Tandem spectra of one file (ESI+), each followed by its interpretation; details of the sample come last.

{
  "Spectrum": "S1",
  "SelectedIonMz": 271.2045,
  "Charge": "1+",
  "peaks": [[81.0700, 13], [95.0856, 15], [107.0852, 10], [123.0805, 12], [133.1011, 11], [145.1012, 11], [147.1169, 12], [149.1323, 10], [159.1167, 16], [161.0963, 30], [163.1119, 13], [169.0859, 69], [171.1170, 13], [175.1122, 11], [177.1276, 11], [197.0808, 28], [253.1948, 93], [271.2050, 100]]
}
Composition C19H27O+; not identified further. Class: Steroids and steroid derivatives. May be an in-source fragment. Observed at 3.8 min.
Peak formulas, by exact mass: m/z 81.0700 C6H9+ | m/z 95.0856 C7H11+ | m/z 107.0852 C8H11+ | m/z 123.0805 C8H11O+ | m/z 133.1011 C10H13+ | m/z 145.1012 C11H13+ | m/z 147.1169 C11H15+ | m/z 149.1323 C11H17+ | m/z 159.1167 C12H15+ | m/z 161.0963 C11H13O+ | m/z 163.1119 C11H15O+ | m/z 171.1170 C13H15+ | m/z 175.1122 C12H15O+ | m/z 177.1276 C12H17O+ | m/z 253.1948 C19H25+ | m/z 271.2050 precursor

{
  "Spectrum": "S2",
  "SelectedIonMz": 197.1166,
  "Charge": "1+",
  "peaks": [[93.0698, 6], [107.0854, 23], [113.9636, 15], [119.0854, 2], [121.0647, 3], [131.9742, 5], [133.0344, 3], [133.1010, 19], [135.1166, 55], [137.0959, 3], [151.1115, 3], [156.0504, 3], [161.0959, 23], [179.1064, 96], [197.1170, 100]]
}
[M+H]+, C11H16O3, CC1(C)CC(O)CC2(C)OC(=O)C=C12, Loliolide [level 2]. (Benzofurans). Observed at 3.9 min.
Peak formulas, by exact mass: m/z 93.0698 C7H9+ | m/z 107.0854 C8H11+ | m/z 119.0854 C9H11+ | m/z 121.0647 C8H9O+ | m/z 133.1010 C10H13+ | m/z 135.1166 C10H15+ | m/z 137.0959 C9H13O+ | m/z 151.1115 C10H15O+ | m/z 161.0959 C11H13O+ | m/z 179.1064 C11H15O2+ | m/z 197.1170 precursor

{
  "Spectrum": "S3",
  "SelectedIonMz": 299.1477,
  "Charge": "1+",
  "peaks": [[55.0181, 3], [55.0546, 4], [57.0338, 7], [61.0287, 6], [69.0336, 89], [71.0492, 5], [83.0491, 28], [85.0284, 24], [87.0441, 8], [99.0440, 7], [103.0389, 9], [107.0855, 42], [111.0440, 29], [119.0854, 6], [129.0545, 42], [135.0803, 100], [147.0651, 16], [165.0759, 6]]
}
Likely formula C15H22O6 ([M+H]+, ion C15H23O6+). Observed at 3.8 min.
Candidates for C15H22O6 [M+H]+, with the chance of each: Cc1ccc(C2OCC(O)C(C(O)C(O)CO)O2)cc1C: 0.14 | Cc1ccc(C2OC(CO)C(O)C(C(O)CO)O2)cc1C: 0.11 | Cc1ccc(C2OCC(O)C(C(O)C(O)CO)O2)c(C)c1: 0.05 | something else: 0.70
Peak formulas, by exact mass: m/z 57.0338 C3H5O+ | m/z 61.0287 C2H5O2+ | m/z 69.0336 C4H5O+ | m/z 71.0492 C4H7O+ | m/z 83.0491 C5H7O+ | m/z 85.0284 C4H5O2+ | m/z 87.0441 C4H7O2+ | m/z 99.0440 C5H7O2+ | m/z 103.0389 C4H7O3+ | m/z 107.0855 C8H11+ | m/z 111.0440 C6H7O2+ | m/z 119.0854 C9H11+ | m/z 129.0545 C6H9O3+ | m/z 135.0803 C9H11O+ | m/z 147.0651 C6H11O4+ | m/z 165.0759 C6H13O5+

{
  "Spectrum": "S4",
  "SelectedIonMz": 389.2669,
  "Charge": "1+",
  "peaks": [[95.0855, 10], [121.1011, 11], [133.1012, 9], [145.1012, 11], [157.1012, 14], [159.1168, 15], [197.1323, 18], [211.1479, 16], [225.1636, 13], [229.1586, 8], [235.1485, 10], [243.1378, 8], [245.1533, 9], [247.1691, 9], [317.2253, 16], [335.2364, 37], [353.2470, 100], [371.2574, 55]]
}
Composition C24H37O4+; not identified further. Class: Steroids and steroid derivatives. Observed at 4.4 min.
Peak formulas, by exact mass: m/z 95.0855 C7H11+ | m/z 121.1011 C9H13+ | m/z 133.1012 C10H13+ | m/z 145.1012 C11H13+ | m/z 157.1012 C12H13+ | m/z 159.1168 C12H15+ | m/z 197.1323 C15H17+ | m/z 211.1479 C16H19+ | m/z 225.1636 C17H21+ | m/z 229.1586 C16H21O+ | m/z 243.1378 C16H19O2+ | m/z 245.1533 C16H21O2+ | m/z 247.1691 C16H23O2+ | m/z 317.2253 C24H29+ | m/z 335.2364 C24H31O+ | m/z 353.2470 C24H33O2+ | m/z 371.2574 C24H35O3+

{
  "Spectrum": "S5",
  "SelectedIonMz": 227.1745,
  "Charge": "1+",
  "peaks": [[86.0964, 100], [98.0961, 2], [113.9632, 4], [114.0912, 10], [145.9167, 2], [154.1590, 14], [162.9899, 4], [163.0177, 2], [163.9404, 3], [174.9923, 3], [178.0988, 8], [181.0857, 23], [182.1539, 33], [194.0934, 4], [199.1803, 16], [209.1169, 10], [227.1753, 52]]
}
Likely formula C12H22N2O2 ([M+H]+, ion C12H23N2O2+). Class: Carboxylic acids and derivatives. Observed at 4.2 min.
Candidates for C12H22N2O2 [M+H]+, with the chance of each: Cyclo(L-leucyl-leucyl), CC(C)CC1NC(=O)C(CC(C)C)NC1=O: 0.51 | Cyclo-(Leu-Ile), CCC(C)C1N=C(O)C(CC(C)C)N=C1O: 0.04 | something else: 0.45
Peak formulas, by exact mass: m/z 86.0964 C5H12N+ | m/z 114.0912 C6H12NO+ | m/z 154.1590 C10H20N+ | m/z 182.1539 C11H20NO+ | m/z 199.1803 C11H23N2O+ | m/z 227.1753 precursor

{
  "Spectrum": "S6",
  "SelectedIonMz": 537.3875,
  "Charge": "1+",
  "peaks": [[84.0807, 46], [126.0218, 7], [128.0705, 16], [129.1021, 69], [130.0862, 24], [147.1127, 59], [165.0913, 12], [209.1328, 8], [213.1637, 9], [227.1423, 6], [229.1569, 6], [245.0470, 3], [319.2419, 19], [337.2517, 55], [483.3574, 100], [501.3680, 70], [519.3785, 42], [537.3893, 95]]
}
Neutral formula C30H52N2O6 ([M+H]+); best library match Lys-CA, SMILES CC(CCC(=O)NC(CCCCN)C(=O)O)C1CCC2C3C(O)CC4CC(O)CCC4(C)C3CC(O)C12C. Observed at 4.3 min.
Peak formulas, by exact mass: m/z 84.0807 C5H10N+ | m/z 128.0705 C6H10NO2+ | m/z 129.1021 C6H13N2O+ | m/z 130.0862 C6H12NO2+ (*C(CCCCN)C(=O)O) | m/z 147.1127 C6H15N2O2+ (*NC(CCCCN)C(=O)O) | m/z 209.1328 C16H17+ | m/z 213.1637 C16H21+ | m/z 227.1423 C16H19O+ | m/z 483.3574 C30H47N2O3+ | m/z 501.3680 C30H49N2O4+ | m/z 519.3785 C30H51N2O5+ | m/z 537.3893 precursor

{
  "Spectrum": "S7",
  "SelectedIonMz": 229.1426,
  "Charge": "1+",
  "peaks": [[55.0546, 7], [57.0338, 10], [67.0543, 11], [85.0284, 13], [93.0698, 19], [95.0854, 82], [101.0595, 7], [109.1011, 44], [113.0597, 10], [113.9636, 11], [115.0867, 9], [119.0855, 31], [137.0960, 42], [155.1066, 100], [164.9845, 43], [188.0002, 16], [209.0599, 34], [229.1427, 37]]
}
Likely formula C12H20O4 ([M+H]+, ion C12H21O4+). Observed at 4.6 min.
Peak formulas, by exact mass: m/z 55.0546 C4H7+ | m/z 57.0338 C3H5O+ | m/z 67.0543 C5H7+ | m/z 85.0284 C4H5O2+ | m/z 93.0698 C7H9+ | m/z 95.0854 C7H11+ | m/z 101.0595 C5H9O2+ | m/z 109.1011 C8H13+ | m/z 113.0597 C6H9O2+ | m/z 119.0855 C9H11+ | m/z 137.0960 C9H13O+ | m/z 155.1066 C9H15O2+ | m/z 229.1427 precursor

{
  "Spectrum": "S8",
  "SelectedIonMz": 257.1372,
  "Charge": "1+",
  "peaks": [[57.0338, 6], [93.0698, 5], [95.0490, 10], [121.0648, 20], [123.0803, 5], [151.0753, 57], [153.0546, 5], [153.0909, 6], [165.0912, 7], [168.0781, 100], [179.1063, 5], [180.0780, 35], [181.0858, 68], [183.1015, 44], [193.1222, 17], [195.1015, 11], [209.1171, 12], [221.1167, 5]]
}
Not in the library, but it fragments like Guaifenesin (COc1ccccc1OCC(O)CO) offset by +58.0419 = +C3H6O. Ion C13H21O5+, neutral C13H20O5. The scaffold is a hypothesis. Observed at 4.6 min.
Peak formulas, by exact mass: m/z 57.0338 C3H5O+ | m/z 93.0698 C7H9+ | m/z 95.0490 C6H7O+ | m/z 121.0648 C8H9O+ | m/z 123.0803 C8H11O+ | m/z 151.0753 C9H11O2+ | m/z 153.0909 C9H13O2+ | m/z 165.0912 C10H13O2+ | m/z 168.0781 C9H12O3+• | m/z 179.1063 C11H15O2+ | m/z 180.0780 C10H12O3+• | m/z 181.0858 C10H13O3+ | m/z 183.1015 C10H15O3+ | m/z 193.1222 C12H17O2+ | m/z 195.1015 C11H15O3+ | m/z 209.1171 C12H17O3+ | m/z 221.1167 C13H17O3+

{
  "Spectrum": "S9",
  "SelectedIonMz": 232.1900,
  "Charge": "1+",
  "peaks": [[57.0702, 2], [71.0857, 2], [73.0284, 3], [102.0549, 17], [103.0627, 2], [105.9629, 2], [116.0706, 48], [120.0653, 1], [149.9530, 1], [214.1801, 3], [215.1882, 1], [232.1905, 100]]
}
Likely formula C12H25NO3 ([M+H]+, ion C12H26NO3+). Observed at 4.1 min.
Peak formulas, by exact mass: m/z 57.0702 C4H9+ | m/z 73.0284 C3H5O2+ | m/z 102.0549 C4H8NO2+ | m/z 116.0706 C5H10NO2+ | m/z 214.1801 C12H24NO2+ | m/z 232.1905 precursor

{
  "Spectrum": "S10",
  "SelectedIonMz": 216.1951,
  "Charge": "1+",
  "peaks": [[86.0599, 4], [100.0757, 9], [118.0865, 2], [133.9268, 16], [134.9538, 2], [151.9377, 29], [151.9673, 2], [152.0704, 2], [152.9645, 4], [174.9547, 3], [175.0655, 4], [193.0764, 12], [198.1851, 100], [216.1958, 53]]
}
Likely formula C12H25NO2 ([M+H]+, ion C12H26NO2+). Observed at 4.1 min.
Peak formulas, by exact mass: m/z 86.0599 C4H8NO+ | m/z 100.0757 C5H10NO+ | m/z 198.1851 C12H24NO+ | m/z 216.1958 precursor

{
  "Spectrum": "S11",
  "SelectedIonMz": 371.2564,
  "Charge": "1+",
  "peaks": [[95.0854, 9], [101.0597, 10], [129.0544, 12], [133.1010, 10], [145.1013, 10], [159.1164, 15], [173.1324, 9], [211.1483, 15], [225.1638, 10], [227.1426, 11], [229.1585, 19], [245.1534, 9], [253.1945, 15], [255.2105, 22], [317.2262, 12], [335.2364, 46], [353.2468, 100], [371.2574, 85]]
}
Composition C24H35O3+; not identified further. Class: Steroids and steroid derivatives. Observed at 4.7 min.
Peak formulas, by exact mass: m/z 95.0854 C7H11+ | m/z 101.0597 C5H9O2+ | m/z 129.0544 C6H9O3+ | m/z 133.1010 C10H13+ | m/z 145.1013 C11H13+ | m/z 159.1164 C12H15+ | m/z 173.1324 C13H17+ | m/z 211.1483 C16H19+ | m/z 225.1638 C17H21+ | m/z 227.1426 C16H19O+ | m/z 229.1585 C16H21O+ | m/z 245.1534 C16H21O2+ | m/z 253.1945 C19H25+ | m/z 255.2105 C19H27+ | m/z 317.2262 C24H29+ | m/z 335.2364 C24H31O+ | m/z 353.2468 C24H33O2+ | m/z 371.2574 precursor

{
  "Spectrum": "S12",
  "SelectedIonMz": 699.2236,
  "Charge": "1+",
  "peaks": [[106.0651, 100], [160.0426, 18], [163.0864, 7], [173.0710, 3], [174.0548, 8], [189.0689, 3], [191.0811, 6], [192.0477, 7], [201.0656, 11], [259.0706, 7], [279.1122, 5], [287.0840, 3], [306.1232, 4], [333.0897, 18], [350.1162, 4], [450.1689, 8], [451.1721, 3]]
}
Likely formula C32H38N6O8S2 ([M+H]+, ion C32H39N6O8S2+). Class: Peptidomimetics. Observed at 4.1 min.
Candidates, with the chance of each: CC1(C)SC(C(NC(=O)C(N)c2ccccc2)C(=O)NC(C(=O)NC2C(=O)N3C2SC(C)(C)C3C(=O)O)c2ccccc2)NC1C(=O)O as [M+H]+: 0.47 | Ampicillin, CC1(C)SC2C(NC(=O)C(N)c3ccccc3)C(=O)N2C1C(=O)O as [2M+H]+: 0.20 | something else: 0.33
Peak formulas, by exact mass: m/z 106.0651 C7H8N+ | m/z 160.0426 C6H10NO2S+ | m/z 163.0864 C9H11N2O+ | m/z 174.0548 C10H8NO2+ | m/z 191.0811 C10H11N2O2+ | m/z 192.0477 C10H10NOS+

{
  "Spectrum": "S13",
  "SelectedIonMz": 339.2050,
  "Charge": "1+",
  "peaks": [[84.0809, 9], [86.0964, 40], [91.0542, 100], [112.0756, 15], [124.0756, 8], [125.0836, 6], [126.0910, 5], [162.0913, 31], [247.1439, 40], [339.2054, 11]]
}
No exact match. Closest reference: Denatonium, CC[N+](CC)(CC(=O)Nc1c(C)cccc1C)Cc1ccccc1 ([M]+ 325.2274), shifted by +13.9793 (+O -H2). That gives C21H27N2O2+. Likely change: CH2 oxidized to a carbonyl. The formula is firmer than the structure. Observed at 4.1 min.
Peak formulas, by exact mass: m/z 84.0809 C5H10N+ | m/z 86.0964 C5H12N+ | m/z 91.0542 C7H7+ | m/z 112.0756 C6H10NO+ | m/z 162.0913 C10H12NO+ | m/z 247.1439 C14H19N2O2+ | m/z 339.2054 precursor

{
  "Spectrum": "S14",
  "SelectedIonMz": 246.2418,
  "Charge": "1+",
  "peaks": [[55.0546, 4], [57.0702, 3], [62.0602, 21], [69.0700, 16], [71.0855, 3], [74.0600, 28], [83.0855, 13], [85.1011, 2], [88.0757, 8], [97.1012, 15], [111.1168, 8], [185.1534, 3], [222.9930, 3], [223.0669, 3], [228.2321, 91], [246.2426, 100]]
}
Level 3: related to the [M+H]+ ion of N-(10-hydroxy-10-methylundecyl)acetamide, CC(=O)NCCCCCCCCCC(C)(C)O, with +H2 (+2.0157 Da). Ion C14H32NO2+, neutral C14H31NO2. The link is tentative. Observed at 4.5 min.
Peak formulas, by exact mass: m/z 55.0546 C4H7+ | m/z 57.0702 C4H9+ | m/z 62.0602 C2H8NO+ | m/z 69.0700 C5H9+ | m/z 71.0855 C5H11+ | m/z 74.0600 C3H8NO+ | m/z 83.0855 C6H11+ | m/z 85.1011 C6H13+ | m/z 97.1012 C7H13+ | m/z 111.1168 C8H15+ | m/z 228.2321 C14H30NO+ | m/z 246.2426 precursor

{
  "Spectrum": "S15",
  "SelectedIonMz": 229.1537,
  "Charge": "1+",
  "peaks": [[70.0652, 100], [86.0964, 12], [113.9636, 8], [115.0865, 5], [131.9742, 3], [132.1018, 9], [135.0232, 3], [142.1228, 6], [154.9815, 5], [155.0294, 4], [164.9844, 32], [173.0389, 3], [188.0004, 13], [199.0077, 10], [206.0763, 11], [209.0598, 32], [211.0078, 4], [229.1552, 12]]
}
Likely formula C11H20N2O3 ([M+H]+, ion C11H21N2O3+). Class: Carboxylic acids and derivatives. Observed at 3.8 min.
Candidates for C11H20N2O3 [M+H]+, with the chance of each: Pro-ile, CCC(C)C(NC(=O)C1CCCN1)C(=O)O: 0.21 | something else: 0.79
Peak formulas, by exact mass: m/z 70.0652 C4H8N+ | m/z 86.0964 C5H12N+ | m/z 115.0865 C5H11N2O+ | m/z 132.1018 C6H14NO2+ | m/z 142.1228 C8H16NO+ | m/z 229.1552 precursor

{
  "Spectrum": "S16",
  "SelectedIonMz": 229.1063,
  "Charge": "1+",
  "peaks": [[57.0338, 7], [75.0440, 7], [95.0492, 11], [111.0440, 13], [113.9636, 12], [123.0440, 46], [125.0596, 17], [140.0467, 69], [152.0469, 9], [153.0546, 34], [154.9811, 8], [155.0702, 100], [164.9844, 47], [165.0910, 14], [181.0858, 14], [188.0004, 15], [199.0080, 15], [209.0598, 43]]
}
Likely formula C11H16O5 ([M+H]+, ion C11H17O5+). Observed at 3.7 min.
Candidates for C11H16O5 [M+H]+, with the chance of each: 3-(2,6-dimethoxyphenoxy)propane-1,2-diol, COc1cccc(OC)c1OCC(O)CO: 0.48 | 3-(2,3-dimethoxyphenoxy)propane-1,2-diol, COc1cccc(OCC(O)CO)c1OC: 0.05 | something else: 0.47
Peak formulas, by exact mass: m/z 57.0338 C3H5O+ | m/z 75.0440 C3H7O2+ | m/z 95.0492 C6H7O+ | m/z 111.0440 C6H7O2+ | m/z 123.0440 C7H7O2+ | m/z 125.0596 C7H9O2+ | m/z 140.0467 C7H8O3+• | m/z 153.0546 C8H9O3+ | m/z 155.0702 C8H11O3+ | m/z 165.0910 C10H13O2+ | m/z 181.0858 C10H13O3+

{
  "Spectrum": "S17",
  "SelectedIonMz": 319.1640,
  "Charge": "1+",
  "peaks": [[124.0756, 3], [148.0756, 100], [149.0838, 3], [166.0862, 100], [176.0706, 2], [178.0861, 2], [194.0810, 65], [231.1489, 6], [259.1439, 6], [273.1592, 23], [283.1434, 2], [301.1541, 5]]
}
Likely formula C17H22N2O4 ([M+H]+, ion C17H23N2O4+). Observed at 4.0 min.
Peak formulas, by exact mass: m/z 148.0756 C9H10NO+ | m/z 166.0862 C9H12NO2+ | m/z 194.0810 C10H12NO3+ | m/z 231.1489 C14H19N2O+ | m/z 259.1439 C15H19N2O2+ | m/z 273.1592 C16H21N2O2+ | m/z 301.1541 C17H21N2O3+

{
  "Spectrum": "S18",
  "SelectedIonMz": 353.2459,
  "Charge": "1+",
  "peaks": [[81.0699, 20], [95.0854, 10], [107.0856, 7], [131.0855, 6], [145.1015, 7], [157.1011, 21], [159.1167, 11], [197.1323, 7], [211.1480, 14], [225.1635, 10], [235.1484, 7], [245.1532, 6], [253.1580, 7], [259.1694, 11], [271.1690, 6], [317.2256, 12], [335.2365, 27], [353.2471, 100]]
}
Composition C24H33O2+; not identified further. Class: Steroids and steroid derivatives. May be an in-source fragment. Observed at 4.8 min.
Peak formulas, by exact mass: m/z 81.0699 C6H9+ | m/z 95.0854 C7H11+ | m/z 107.0856 C8H11+ | m/z 131.0855 C10H11+ | m/z 145.1015 C11H13+ | m/z 157.1011 C12H13+ | m/z 159.1167 C12H15+ | m/z 197.1323 C15H17+ | m/z 211.1480 C16H19+ | m/z 225.1635 C17H21+ | m/z 235.1484 C18H19+ | m/z 245.1532 C16H21O2+ | m/z 253.1580 C18H21O+ | m/z 259.1694 C17H23O2+ | m/z 271.1690 C18H23O2+ | m/z 317.2256 C24H29+ | m/z 335.2365 C24H31O+ | m/z 353.2471 precursor

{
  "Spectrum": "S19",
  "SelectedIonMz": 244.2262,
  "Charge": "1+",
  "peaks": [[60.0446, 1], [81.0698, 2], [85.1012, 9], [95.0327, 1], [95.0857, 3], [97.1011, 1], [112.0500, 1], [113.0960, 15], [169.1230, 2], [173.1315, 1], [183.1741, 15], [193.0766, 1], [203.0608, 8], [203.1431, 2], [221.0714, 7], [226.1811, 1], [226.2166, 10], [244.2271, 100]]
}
Likely formula C14H29NO2 ([M+H]+, ion C14H30NO2+). Observed at 4.3 min.
Candidates for C14H29NO2 [M+H]+, with the chance of each: CCCCCCC(=O)CCCCCNCCO (in silico): 0.12 | something else: 0.88
Peak formulas, by exact mass: m/z 60.0446 C2H6NO+ | m/z 81.0698 C6H9+ | m/z 85.1012 C6H13+ | m/z 95.0857 C7H11+ | m/z 97.1011 C7H13+ | m/z 113.0960 C7H13O+ | m/z 183.1741 C12H23O+ | m/z 226.2166 C14H28NO+ | m/z 244.2271 precursor

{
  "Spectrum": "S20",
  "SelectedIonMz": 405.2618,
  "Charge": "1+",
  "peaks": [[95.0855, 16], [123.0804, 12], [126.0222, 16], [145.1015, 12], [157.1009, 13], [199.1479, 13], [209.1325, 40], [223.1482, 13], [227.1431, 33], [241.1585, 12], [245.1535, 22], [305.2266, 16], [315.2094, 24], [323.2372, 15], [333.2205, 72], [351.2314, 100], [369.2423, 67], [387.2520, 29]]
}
Likely formula C24H36O5 ([M+H]+, ion C24H37O5+). Class: Steroids and steroid derivatives. Observed at 4.5 min.
Candidates for C24H36O5 [M+H]+, with the chance of each: 12alpha-hydroxy-3,7-diketocholanic acid, CC(CCC(=O)O)C1CCC2C3C(=O)CC4CC(=O)CCC4(C)C3CC(O)C12C: 0.15 | 3alpha,12alpha-Dihydroxy-6-oxo-5beta-chol-7-en-24-oic Acid, CC(CCC(=O)O)C1CCC2C3=CC(=O)C4CC(O)CCC4(C)C3CC(O)C21C: 0.09 | 6,7-diketolithocholic acid, CC(CCC(=O)O)C1CCC2C3C(=O)C(=O)C4CC(O)CCC4(C)C3CCC12C: 0.04 | 3alpha-Hydroxy-1,7-dioxo-5beta-cholan-24-oic Acid, CC(CCC(=O)O)C1CCC2C3C(=O)CC4CC(O)CC(=O)C4(C)C3CCC12C: 0.04 | 2beta,3beta-Dihydroxy-6-oxo-5alpha-chol-7-en-24-oic acid, CC(CCC(=O)O)C1CCC2C3=CC(=O)C4CC(O)C(O)CC4(C)C3CCC21C: 0.03 | something else: 0.65
Peak formulas, by exact mass: m/z 95.0855 C7H11+ | m/z 123.0804 C8H11O+ | m/z 145.1015 C11H13+ | m/z 157.1009 C12H13+ | m/z 199.1479 C15H19+ | m/z 209.1325 C16H17+ | m/z 227.1431 C16H19O+ | m/z 241.1585 C17H21O+ | m/z 245.1535 C16H21O2+ | m/z 305.2266 C23H29+ | m/z 315.2094 C24H27+ | m/z 323.2372 C23H31O+ | m/z 333.2205 C24H29O+ | m/z 351.2314 C24H31O2+ | m/z 369.2423 C24H33O3+ | m/z 387.2520 C24H35O4+

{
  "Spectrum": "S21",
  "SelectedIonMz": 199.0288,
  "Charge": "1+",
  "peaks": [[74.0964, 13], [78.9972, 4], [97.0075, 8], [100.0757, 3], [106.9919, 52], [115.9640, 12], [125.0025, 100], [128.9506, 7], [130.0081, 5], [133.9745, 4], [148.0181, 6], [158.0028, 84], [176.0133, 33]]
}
No confident match or formula. Observed at 4.2 min.

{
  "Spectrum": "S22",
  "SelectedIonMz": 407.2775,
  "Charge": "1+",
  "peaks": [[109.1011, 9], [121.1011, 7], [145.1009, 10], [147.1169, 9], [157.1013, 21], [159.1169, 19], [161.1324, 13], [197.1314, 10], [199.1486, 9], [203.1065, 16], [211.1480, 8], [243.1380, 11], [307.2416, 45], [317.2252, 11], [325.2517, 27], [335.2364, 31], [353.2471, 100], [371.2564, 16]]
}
[M+H]+ of C24H38O5: 3-alpha-7-beta-12-keto, CC(CCC(=O)O)C1CCC2C3C(O)CC4CC(O)CCC4(C)C3CC(=O)C12C, or an isomer much like it. Class: Steroids and steroid derivatives. Observed at 4.4 min.
Candidates for C24H38O5 [M+H]+, with the chance of each: 3-alpha-7-beta-12-keto, CC(CCC(=O)O)C1CCC2C3C(O)CC4CC(O)CCC4(C)C3CC(=O)C12C: 0.36 | something else: 0.64
Peak formulas, by exact mass: m/z 109.1011 C8H13+ | m/z 121.1011 C9H13+ | m/z 145.1009 C11H13+ | m/z 147.1169 C11H15+ | m/z 157.1013 C12H13+ | m/z 159.1169 C12H15+ | m/z 161.1324 C12H17+ | m/z 197.1314 C15H17+ | m/z 199.1486 C15H19+ | m/z 203.1065 C13H15O2+ | m/z 211.1480 C16H19+ | m/z 307.2416 C23H31+ | m/z 317.2252 C24H29+ | m/z 325.2517 C23H33O+ | m/z 335.2364 C24H31O+ | m/z 353.2471 C24H33O2+ | m/z 371.2564 C24H35O3+

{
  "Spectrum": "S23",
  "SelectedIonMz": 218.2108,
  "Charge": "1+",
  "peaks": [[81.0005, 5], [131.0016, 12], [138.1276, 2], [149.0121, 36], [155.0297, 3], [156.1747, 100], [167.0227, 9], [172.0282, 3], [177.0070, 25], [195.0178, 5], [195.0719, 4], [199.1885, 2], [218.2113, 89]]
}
Likely formula C12H27NO2 ([M+H]+, ion C12H28NO2+). Class: Organonitrogen compounds. Observed at 4.0 min.
Candidates for C12H27NO2 [M+H]+, with the chance of each: 2-[2-(octylamino)ethoxy]ethanol, CCCCCCCCNCCOCCO: 0.29 | something else: 0.71
Peak formulas, by exact mass: m/z 156.1747 C10H22N+ | m/z 218.2113 precursor

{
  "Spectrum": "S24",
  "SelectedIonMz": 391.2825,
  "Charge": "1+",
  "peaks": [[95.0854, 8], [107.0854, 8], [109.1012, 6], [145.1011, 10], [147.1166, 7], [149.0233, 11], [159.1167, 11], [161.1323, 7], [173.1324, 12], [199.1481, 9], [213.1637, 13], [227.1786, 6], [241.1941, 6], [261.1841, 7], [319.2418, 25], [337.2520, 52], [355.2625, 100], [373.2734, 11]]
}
Likely formula C24H38O4 ([M+H]+, ion C24H39O4+). Class: Steroids and steroid derivatives. Observed at 4.8 min.
Candidates for C24H38O4 [M+H]+, with the chance of each: CC(CCC(=O)O)C1CCC2C3CC(=O)C4CC(O)CCC4(C)C3CCC12C: 0.09 | 3beta,7beta-Dihydroxychol-5-en-24-oic Acid, CC(CCC(=O)O)C1CCC2C3C(O)C=C4CC(O)CCC4(C)C3CCC12C: 0.05 | something else: 0.86
Peak formulas, by exact mass: m/z 95.0854 C7H11+ | m/z 107.0854 C8H11+ | m/z 109.1012 C8H13+ | m/z 145.1011 C11H13+ | m/z 147.1166 C11H15+ | m/z 149.0233 C8H5O3+ | m/z 159.1167 C12H15+ | m/z 161.1323 C12H17+ | m/z 173.1324 C13H17+ | m/z 199.1481 C15H19+ | m/z 213.1637 C16H21+ | m/z 227.1786 C17H23+ | m/z 241.1941 C18H25+ | m/z 261.1841 C17H25O2+ | m/z 319.2418 C24H31+ | m/z 337.2520 C24H33O+ | m/z 355.2625 C24H35O2+ | m/z 373.2734 C24H37O3+

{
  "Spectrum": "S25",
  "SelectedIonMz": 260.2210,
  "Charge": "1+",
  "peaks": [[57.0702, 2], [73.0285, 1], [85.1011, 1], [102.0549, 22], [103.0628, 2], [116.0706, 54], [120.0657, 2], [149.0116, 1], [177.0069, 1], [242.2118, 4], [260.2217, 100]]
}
Likely formula C14H29NO3 ([M+H]+, ion C14H30NO3+). Observed at 4.8 min.
Peak formulas, by exact mass: m/z 102.0549 C4H8NO2+ | m/z 116.0706 C5H10NO2+ | m/z 242.2118 C14H28NO2+ | m/z 260.2217 precursor

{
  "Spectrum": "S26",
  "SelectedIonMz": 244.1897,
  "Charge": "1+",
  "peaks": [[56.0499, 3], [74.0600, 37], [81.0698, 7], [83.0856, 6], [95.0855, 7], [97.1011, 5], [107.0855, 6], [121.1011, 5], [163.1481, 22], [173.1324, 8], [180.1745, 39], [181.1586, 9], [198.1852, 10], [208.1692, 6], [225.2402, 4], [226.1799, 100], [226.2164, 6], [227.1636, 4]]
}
Likely formula C13H25NO3 ([M+H]+, ion C13H26NO3+). Class: Fatty Acyls. Observed at 4.8 min.
Candidates for C13H25NO3 [M+H]+, with the chance of each: 13-amino-13-oxotridecanoic acid, NC(=O)CCCCCCCCCCCC(=O)O (in silico): 0.21 | something else: 0.79
Peak formulas, by exact mass: m/z 74.0600 C3H8NO+ | m/z 81.0698 C6H9+ | m/z 83.0856 C6H11+ | m/z 95.0855 C7H11+ | m/z 97.1011 C7H13+ | m/z 107.0855 C8H11+ | m/z 121.1011 C9H13+ | m/z 163.1481 C12H19+ | m/z 173.1324 C13H17+ | m/z 180.1745 C12H22N+ | m/z 181.1586 C12H21O+ | m/z 198.1852 C12H24NO+ | m/z 208.1692 C13H22NO+ | m/z 226.1799 C13H24NO2+

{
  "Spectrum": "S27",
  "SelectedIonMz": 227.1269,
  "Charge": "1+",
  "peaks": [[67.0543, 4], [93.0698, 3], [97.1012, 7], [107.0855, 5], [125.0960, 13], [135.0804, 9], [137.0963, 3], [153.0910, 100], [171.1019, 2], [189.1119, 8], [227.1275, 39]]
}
Composition C12H19O4+; not identified further. Observed at 3.7 min.
Peak formulas, by exact mass: m/z 97.1012 C7H13+ | m/z 107.0855 C8H11+ | m/z 125.0960 C8H13O+ | m/z 135.0804 C9H11O+ | m/z 153.0910 C9H13O2+ | m/z 189.1119 C9H17O4+ | m/z 227.1275 precursor

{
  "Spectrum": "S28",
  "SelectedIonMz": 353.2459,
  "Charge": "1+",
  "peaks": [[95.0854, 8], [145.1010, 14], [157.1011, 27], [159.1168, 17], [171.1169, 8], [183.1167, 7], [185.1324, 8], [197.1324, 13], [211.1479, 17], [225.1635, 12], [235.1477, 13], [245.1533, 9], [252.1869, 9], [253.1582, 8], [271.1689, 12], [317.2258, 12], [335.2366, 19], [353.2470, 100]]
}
Composition C24H33O2+; not identified further. May be an in-source fragment. Observed at 4.4 min.
Peak formulas, by exact mass: m/z 95.0854 C7H11+ | m/z 145.1010 C11H13+ | m/z 157.1011 C12H13+ | m/z 159.1168 C12H15+ | m/z 171.1169 C13H15+ | m/z 183.1167 C14H15+ | m/z 185.1324 C14H17+ | m/z 197.1324 C15H17+ | m/z 211.1479 C16H19+ | m/z 225.1635 C17H21+ | m/z 235.1477 C18H19+ | m/z 245.1533 C16H21O2+ | m/z 252.1869 C19H24+• | m/z 253.1582 C18H21O+ | m/z 271.1689 C18H23O2+ | m/z 317.2258 C24H29+ | m/z 335.2366 C24H31O+ | m/z 353.2470 precursor

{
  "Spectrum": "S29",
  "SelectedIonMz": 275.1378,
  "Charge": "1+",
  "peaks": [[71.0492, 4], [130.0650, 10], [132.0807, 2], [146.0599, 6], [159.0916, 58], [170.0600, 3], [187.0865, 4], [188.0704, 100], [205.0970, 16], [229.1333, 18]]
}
Likely formula C15H18N2O3 ([M+H]+, ion C15H19N2O3+). Observed at 4.4 min.
Candidates for C15H18N2O3 [M+H]+, with the chance of each: 3-(1H-indol-3-yl)-2-(2-methylpropanamido)propanoic acid, CC(C)C(=O)NC(Cc1c[nH]c2ccccc12)C(=O)O: 0.07 | C4:0 N-Acyl Tryptophan, CCCC(=O)NC(Cc1c[nH]c2ccccc12)C(=O)O (in silico): 0.05 | something else: 0.88
Peak formulas, by exact mass: m/z 71.0492 C4H7O+ | m/z 130.0650 C9H8N+ | m/z 146.0599 C9H8NO+ | m/z 159.0916 C10H11N2+ | m/z 187.0865 C11H11N2O+ | m/z 188.0704 C11H10NO2+ | m/z 205.0970 C11H13N2O2+ | m/z 229.1333 C14H17N2O+

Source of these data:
Source: Panthera pardus
MS platform: Q Exactive
Study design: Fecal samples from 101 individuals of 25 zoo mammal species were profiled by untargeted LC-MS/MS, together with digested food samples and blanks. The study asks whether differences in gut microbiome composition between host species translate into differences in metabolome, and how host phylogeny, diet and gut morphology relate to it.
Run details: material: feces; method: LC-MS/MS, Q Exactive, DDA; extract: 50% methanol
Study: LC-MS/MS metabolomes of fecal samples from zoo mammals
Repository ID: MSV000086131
